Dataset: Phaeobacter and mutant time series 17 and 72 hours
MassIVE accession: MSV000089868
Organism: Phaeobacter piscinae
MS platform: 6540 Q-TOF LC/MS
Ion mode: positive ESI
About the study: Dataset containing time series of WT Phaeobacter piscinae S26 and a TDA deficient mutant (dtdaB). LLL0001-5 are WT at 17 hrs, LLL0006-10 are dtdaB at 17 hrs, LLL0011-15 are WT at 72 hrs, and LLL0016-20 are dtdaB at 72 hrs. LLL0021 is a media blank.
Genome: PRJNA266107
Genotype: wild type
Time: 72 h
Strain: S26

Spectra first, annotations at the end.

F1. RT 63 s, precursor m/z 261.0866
261.0872 100 precursor
157.1336 53 C8H17N2O+ (*CCN1CCN(CCO)CC1)
174.0186 23 C4H9NNaO3S+ (loss of C4H9NO)
82.9434 8
80.9468 7
100.0730 5
84.9641 4
F2. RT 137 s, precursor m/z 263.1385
107.0492 100 C7H7O+
91.0545 48 C7H7+
72.0800 39 C4H10N+
136.0763 30 C8H10NO+
119.0493 21 C8H7O+
112.0746 18 C6H10NO+
121.0658 17
58.0287 15 C2H4NO+
114.0419 15
77.0403 14
172.1006 14
117.0573 12
65.0374 12 C5H5+
130.0649 10
73.0383 9
44.0133 9 CH2NO+
55.0283 9
122.0604 9 C7H8NO+
95.0484 8 C6H7O+
135.0670 8
120.0458 6
134.0605 6 C8H8NO+
60.9589 5
41.0387 5 C3H5+
107.0823 5
57.0698 5
117.0685 4
109.0690 4
F3. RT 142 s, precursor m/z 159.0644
141.0546 100 C7H9O3+ (loss of H2O)
71.0489 85 C4H7O+ (loss of C3H4O3)
113.0597 74 C6H9O2+ (loss of CH2O2)
95.0488 71 C6H7O+ (loss of CH2O2 + H2O)
43.0172 41 C2H3O+
67.0542 29 C5H7+ (loss of C2H4O4)
123.0439 20 C7H7O2+ (loss of 2 H2O)
69.0699 19 C5H9+ (loss of C2H2O4)
43.0534 8 C3H7+
41.0384 4 C3H5+
97.0638 4 C6H9O+ (loss of CH2O3)
85.0633 4
71.0122 4

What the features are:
F1 (261.0866): Best structure, with high confidence: 4-(2-Hydroxyethyl)-1-piperazineethanesulfonic acid, O=S(=O)(O)CCN1CCN(CCO)CC1 (C8H18N2O4S, [M+Na]+). Class: Diazinanes.
Structure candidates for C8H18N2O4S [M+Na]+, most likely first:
  4-(2-Hydroxyethyl)-1-piperazineethanesulfonic acid, O=S(=O)(O)CCN1CCN(CCO)CC1 (0.93)
  none of these (0.07)
F2 (263.1385): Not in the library, but it fragments like Cyclo(Tyr-Leu) (CC(C)CC1NC(=O)C(Cc2ccc(O)cc2)NC1=O) offset by -14.0157 = -CH2. Likely C14H18N2O3, observed as [M+H]+. The link is tentative.
F3 (159.0644): C7H11O4+; most likely C7H10O4 as [M+H]+. No structure assigned.
